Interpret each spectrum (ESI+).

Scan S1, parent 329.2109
50-100%: [163.0758 [C10H11O2+]]
10-50%: [107.0862 [C8H11+] / 148.0531 / 164.0796]
0-10%: [57.0353 / 59.0506 / 67.0044 / 81.0703 [C6H9+] / 88.0556 / 91.0535 [C7H7+] / 105.0706 / 107.0467 / 115.0536 [C9H7+] / 117.0709 / 120.0565 / 135.0808 [C9H11O+] / 143.0348 / 147.0789 / 156.0946 / 163.1129 / 184.1218 / 197.1319 [C15H17+] / 199.1471 [C15H19+] / 207.1161 / 211.1120 [C15H15O+] / 235.1096 / 239.1770 / 265.1628 / 272.1619 / 301.1712]
-> Composition C21H29O3+; not identified further. Estimated probability 0.95. RT = 8.2 min

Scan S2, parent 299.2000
50-100%: [55.0539 [C4H7+] / 91.0536 [C7H7+] / 117.0697 [C9H9+] / 127.0548 [C10H7+] / 129.0689 [C10H9+] / 154.0763 / 155.0860 [C12H11+] / 165.0706]
10-50%: [59.0483 [C3H7O+] / 67.0535 [C5H7+] / 77.0382 [C6H5+] / 79.0525 / 84.9586 / 92.0570 / 93.0696 [C7H9+] / 95.0852 [C7H11+] / 99.0440 [C5H7O2+] / 105.0700 [C8H9+] / 109.0996 / 115.0542 [C9H7+] / 128.0623 [C10H8+•] / 130.0738 / 131.0859 [C10H11+] / 141.0697 [C11H9+] / 143.0868 / 144.0930 [C11H12+•] / 153.0694 [C12H9+] / 156.0913 / 157.0966 / 166.0761 / 167.0850 [C13H11+] / 168.0917 / 181.1007 [C14H13+] / 182.1062 / 197.1312 [C15H17+] / 199.1131]
-> Composition C20H27O2+; not identified further. Estimated probability 0.93. RT = 8.4 min

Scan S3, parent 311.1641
50-100%: [128.0614 [C10H8+•] / 141.0685 / 153.0695 [C12H9+] / 165.0698 [C13H9+] / 178.0778 [C14H10+•] / 207.0821 / 221.0936]
10-50%: [53.0404 / 56.9651 / 77.0409 / 105.0707 [C8H9+] / 119.0841 / 129.0697 [C10H9+] / 142.0773 [C11H10+•] / 143.0887 / 151.0553 / 152.0592 / 154.0799 / 167.0839 / 168.0957 / 180.0934 [C14H12+•] / 181.1007 [C14H13+] / 189.0698 / 193.0650 [C14H9O+] / 194.1098 [C15H14+•] / 197.0986 / 207.1178 [C16H15+] / 220.0892 [C16H12O+•]]
0-10%: [116.0619 / 155.0931 / 157.0965 / 194.0709 / 253.1210 [C17H17O2+ (loss of C3H6O)]]
-> Composition C20H23O3+; not identified further. Estimated probability 0.99. RT = 9.3 min

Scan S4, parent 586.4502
50-100%: [89.0605 [C4H9O2+]]
10-50%: [71.0880 / 85.1011 [C6H13+] / 91.0757 [C4H11O2+] / 131.0708 [C6H11O3+] / 133.0865 [C6H13O3+] / 161.1165 [C8H17O3+] / 199.2029 / 223.1502 / 243.2320 [C15H31O2+] / 287.2560 [C17H35O3+] / 327.1778 / 371.2254 [C16H35O9+] / 372.1412 / 483.3841 / 542.1337 / 569.4203 / 570.4297 / 586.4516 [C29H64NO10+ precursor]]
0-10%: [177.1105 / 265.1665 / 283.1723 / 415.2605 / 571.4324]
-> Likely formula C29H60O10 ([M+NH4]+, ion C29H64NO10+). Estimated probability 0.91. RT = 9.7 min.
Possible structures for C29H60O10 [M+NH4]+ (probability): CCCCCCCCCCCOCCOCCOCCOCCOCCOCCOCCOCCOCCO: 0.46; CCCCCCOCCOCCOCCOCCOCCOCCOCCOCCOCCOCCCCC: 0.09; other: 0.45

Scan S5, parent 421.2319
50-100%: [421.2317 [C18H39NaO7P+ precursor]]
10-50%: [146.9816 [C2H5NaO4P+] / 321.1432 [C12H27NaO6P+]]
0-10%: [203.0434 [C6H13NaO4P+] / 204.0494 / 221.0560 / 322.1463 / 377.2065]
-> Likely formula C18H39O7P ([M+Na]+, ion C18H39NaO7P+). Class: Organic phosphoric acids and derivatives. Estimated probability 0.99. RT = 9.8 min.
Possible structures for C18H39O7P [M+Na]+ (probability): Tri(butoxyethyl)phosphate, CCCCOCCOP(=O)(OCCOCCCC)OCCOCCCC: 0.17; other: 0.83

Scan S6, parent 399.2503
50-100%: [57.0698 [C4H9+ from *CCCC] / 101.0951 [C6H13O+ from *CCOCCCC] / 199.0724 [C6H16O5P+]]
10-50%: [83.0850 [C6H11+] / 98.9840 [H4O4P+] / 299.1636]
0-10%: [55.0551 [C4H7+] / 73.0264 / 84.0883 / 124.9964 / 133.0852 / 143.0096 / 144.0145 / 174.1290 / 177.1095 / 184.0749 / 225.0836 / 243.0993 [C8H20O6P+] / 331.8467 / 357.1754]
-> [M+H]+ of C18H39O7P: Tri(butoxyethyl)phosphate, CCCCOCCOP(=O)(OCCOCCCC)OCCOCCCC. Class: Organic phosphoric acids and derivatives. Estimated probability 0.95. RT = 9.8 min.
Possible structures for C18H39O7P [M+H]+ (probability): Tri(butoxyethyl)phosphate, CCCCOCCOP(=O)(OCCOCCCC)OCCOCCCC: 0.95; other: 0.05

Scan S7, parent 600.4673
50-100%: [89.0589 [C4H9O2+] / 133.0849 [C6H13O3+] / 177.1121 [C8H17O4+]]
10-50%: [73.0649 [C4H9O+] / 80.0548 / 103.0389 / 134.0866 / 175.0938 / 221.1363 / 257.2477 [C16H33O2+] / 583.4404 [C30H63O10+ (loss of NH3)] / 584.4503 / 600.4708 [C30H66NO10+ precursor]]
0-10%: [57.0699 [C4H9+] / 71.0857 [C5H11+] / 74.0663 / 85.1018 [C6H13+] / 111.1167 [C8H15+] / 117.0894 / 118.0921 / 178.1179 / 213.2215 [C14H29O+] / 258.0719 / 266.1681 / 301.2698 / 309.1897 [C14H29O7+] / 331.2589 / 345.2966 / 415.2522 [C18H39O10+] / 433.3540 / 451.3631 / 452.3593 / 467.2077 / 503.3030 / 542.4171 / 586.4446]
-> [M+NH4]+ of C30H62O10. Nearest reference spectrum Polidocanol, CCCCCCCCCCCCOCCOCCOCCOCCOCCOCCOCCOCCOCCO; the fit is partial, so an isomer is as likely. Chain, branch and double-bond positions are not determined. Belongs to Organic oxygen compounds > Organooxygen compounds. RT = 10.7 min

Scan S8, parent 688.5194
50-100%: [89.0596 [C4H9O2+] / 688.5197 [C34H74NO12+ precursor]]
10-50%: [85.1013 [C6H13+] / 133.0859 [C6H13O3+] / 177.1136 [C11H15NO+•] / 258.2509 / 265.1610 / 301.2747 [C18H37O3+] / 671.4950 [C34H71O12+ (loss of NH3)] / 672.4945]
0-10%: [57.0701 [C4H9+] / 71.0852 [C5H11+] / 87.0428 / 97.0997 / 117.0923 / 118.0959 / 126.9461 / 127.1480 [C9H19+] / 134.0865 / 161.1159 / 169.1956 [C12H25+] / 221.1370 [C10H21O5+] / 240.1947 [C14H26NO2+] / 254.2109 [C15H28NO2+] / 257.2465 [C16H33O2+] / 266.1707 / 327.2053 / 346.3020 / 371.2290 / 407.3430 / 485.2869 / 536.9814 / 565.3300 / 575.3709 / 608.4321 [C31H62NO10+ (loss of C3H12O2)] / 627.4713]
-> Composition C34H74NO12+; not identified further. Class: Organooxygen compounds. Estimated probability 0.95. RT = 10.7 min

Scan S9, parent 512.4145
50-100%: [89.0592 [C4H9O2+] / 133.0853 [C6H13O3+]]
10-50%: [71.0858 [C5H11+] / 99.1156 / 111.1143 / 131.0694 [C6H11O3+] / 151.0929 / 177.1108 [C8H17O4+] / 257.2462 [C16H33O2+] / 258.2518 / 301.2699 / 327.2006 [C14H31O8+] / 451.3629 [C24H51O7+ (loss of C2H7NO)] / 495.3861 [C26H55O8+ (loss of NH3)] / 496.3918 / 503.3031 / 512.4182 [C26H58NO8+ precursor]]
0-10%: [127.1483 [C9H19+] / 178.1141 / 270.2813 / 271.2816 / 328.2075 / 341.1924 / 377.1921 / 424.1537 / 441.9595 / 454.3817 / 498.4109]
-> Likely formula C26H54O8 ([M+NH4]+, ion C26H58NO8+). Class: Organooxygen compounds. Estimated probability 0.81. RT = 10.9 min.
Possible structures for C26H54O8 [M+NH4]+ (probability): Dodecylheptaglycol, CCCCCCCCCCCCOCCOCCOCCOCCOCCOCCOCCO: 0.38; CCCCCCCOCCOCCOCCOCCOCCOCCOCCOCCCCC: 0.03; other: 0.59

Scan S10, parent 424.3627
50-100%: [71.0853 [C5H11+] / 89.0588 / 133.0858]
10-50%: [57.0700 [C4H9+] / 83.0852 [C6H11+] / 99.1164 [C7H15+] / 103.0746 [C5H11O2+] / 136.1081 / 177.1090 / 221.1377 / 239.1482 [C10H23O6+] / 407.3338 [C22H47O6+ (loss of NH3)]]
0-10%: [85.0990 / 90.0646 / 117.0884 / 134.0866 / 169.1910 / 195.1242 / 220.9322 / 231.1982 / 261.0326 / 282.0758 / 301.2732 / 319.2874 / 363.7081 / 408.3354]
-> Laureth-5, CCCCCCCCCCCCOCCOCCOCCOCCOCCO or a close isomer (C22H46O6, [M+NH4]+). Class: Organooxygen compounds. Estimated probability 0.90. RT = 11.0 min.
Possible structures for C22H46O6 [M+NH4]+ (probability): Laureth-5, CCCCCCCCCCCCOCCOCCOCCOCCOCCO: 0.47; CCCCCC(C)CCCCCOCCOCCOCCOCCOCCO: 0.07; CCCCCCCCC(C)CCOCCOCCOCCOCCOCCO: 0.06; CCCCCCC(C)CCCCOCCOCCOCCOCCOCCO: 0.03; other: 0.37

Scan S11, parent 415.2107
50-100%: [91.0543 [C7H7+] / 117.0694 [C9H9+] / 119.0850 [C9H11+] / 120.0914 / 165.0674]
10-50%: [57.0717 / 67.0549 [C5H7+] / 79.0551 [C6H7+] / 121.0642 [C8H9O+] / 136.0846 / 157.0661]
-> Composition C24H31O6+; not identified further. Estimated probability 0.99. RT = 11.6 min

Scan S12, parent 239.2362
50-100%: [57.0704 [C4H9+]]
10-50%: [55.0542 [C4H7+] / 67.0539 [C5H7+] / 71.0862 [C5H11+] / 81.0700 [C6H9+] / 83.0855 [C6H11+] / 85.0991 / 86.1048 / 89.0593 / 95.0859 [C7H11+] / 186.0970]
0-10%: [57.0330 [C3H5O+] / 84.9580 / 152.1430 / 193.1238 / 213.1152]
-> Composition C16H31O+; not identified further. Class: Fatty Acyls. Estimated probability 1.00. RT = 12.5 min

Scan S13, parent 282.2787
50-100%: [55.0543 [C4H7+] / 57.0700 [C4H9+] / 60.0808 [C3H10N+] / 67.0539 [C5H7+] / 84.9587]
10-50%: [56.0211 / 68.0567 / 69.0703 [C5H9+] / 71.0856 [C5H11+] / 79.0547 [C6H7+] / 83.0499 [C5H7O+] / 124.1184 / 179.0846 / 244.9890]
0-10%: [55.0199 / 77.9007 / 81.0699 [C6H9+] / 168.0925]
-> Composition C18H36NO+; not identified further. Estimated probability 0.99. RT = 12.6 min

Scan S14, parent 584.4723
50-100%: [59.0484 [C3H7O+] / 85.1001 [C6H13+] / 87.0442 [C4H7O2+] / 89.0600 [C4H9O2+] / 133.0873 / 285.2767 [C18H37O2+] / 371.2276 [C16H35O9+] / 567.4484 [C30H63O9+ (loss of NH3)] / 584.4734 [C30H66NO9+ precursor]]
10-50%: [73.0637 [C4H9O+] / 111.1151 / 131.0679 / 134.0901 / 141.1658 / 161.1193 [C11H15N+•] / 241.2504 / 265.1634 [C12H25O6+] / 429.3185 / 497.3324 / 511.1240 / 524.4282 / 531.4010]
0-10%: [198.2337 / 519.3345 / 567.7119]
-> Composition C30H66NO9+; not identified further. Class: Organooxygen compounds. Estimated probability 0.93. RT = 13.1 min

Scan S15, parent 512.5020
50-100%: [256.2644 [C16H34NO+] / 283.2612 [C18H35O2+]]
10-50%: [55.0537 [C4H7+] / 57.0708 [C4H9+] / 70.0636 / 71.0860 [C5H11+] / 83.0853 [C6H11+] / 88.0760 [C4H10NO+] / 95.0859 [C7H11+] / 106.0881 / 133.0296 / 274.2748 [C16H36NO2+] / 284.2682]
0-10%: [89.0589 / 97.1019 [C7H13+] / 111.1172 [C8H15+] / 155.1079 / 227.2027 / 228.2298 / 257.2677 / 275.2750 / 283.9496 / 311.2931 [C20H39O2+]]
-> Composition C32H66NO3+; not identified further. Estimated probability 0.99. RT = 14.0 min

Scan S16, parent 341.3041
50-100%: [57.0333 [C3H5O+] / 57.0698 [C4H9+] / 71.0851 [C5H11+] / 341.3055 [C21H41O3+ precursor]]
10-50%: [55.0544 [C4H7+] / 72.0885 / 81.0690 [C6H9+] / 85.1006 [C6H13+] / 89.0584 / 95.0854 [C7H11+] / 97.1011 [C7H13+] / 123.1164 [C9H15+] / 137.1328 [C10H17+] / 285.2789 [C18H37O2+ (loss of C3H4O)]]
0-10%: [58.0731 / 67.0542 / 69.0694 [C5H9+] / 75.0442 [C3H7O2+] / 83.0853 [C6H11+] / 85.0636 / 87.0458 / 99.1153 / 107.0842 / 109.1006 [C8H13+] / 111.1164 [C8H15+] / 149.1287 / 213.1873 / 215.1971 / 240.2305 / 325.1789]
-> Composition C21H41O3+; not identified further. Class: Glycerolipids. Estimated probability 1.00. RT = 14.2 min

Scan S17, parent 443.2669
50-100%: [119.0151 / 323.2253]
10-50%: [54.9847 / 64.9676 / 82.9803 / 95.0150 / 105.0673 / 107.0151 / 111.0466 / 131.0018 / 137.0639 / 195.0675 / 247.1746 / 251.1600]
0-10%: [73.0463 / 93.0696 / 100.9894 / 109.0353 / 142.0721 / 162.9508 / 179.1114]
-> No confident match or formula. RT = 14.2 min

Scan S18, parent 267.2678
50-100%: [57.0703 [C4H9+] / 71.0858 [C5H11+] / 95.0860 [C7H11+]]
10-50%: [55.0546 [C4H7+] / 58.0736 / 67.0548 [C5H7+] / 69.0698 [C5H9+] / 85.1004 [C6H13+] / 109.1017 [C8H13+]]
0-10%: [56.0575 / 81.0698 [C6H9+] / 82.0726 / 83.0857 [C6H11+] / 96.0891 / 110.1053 / 123.1170 [C9H15+] / 196.1247]
-> Composition C18H35O+; not identified further. Class: Fatty Acyls. Estimated probability 1.00. RT = 14.2 min

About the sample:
Sample origin: Tolypocladium inflatum
Acquired on: 6545 Q-TOF LC/MS
Preparation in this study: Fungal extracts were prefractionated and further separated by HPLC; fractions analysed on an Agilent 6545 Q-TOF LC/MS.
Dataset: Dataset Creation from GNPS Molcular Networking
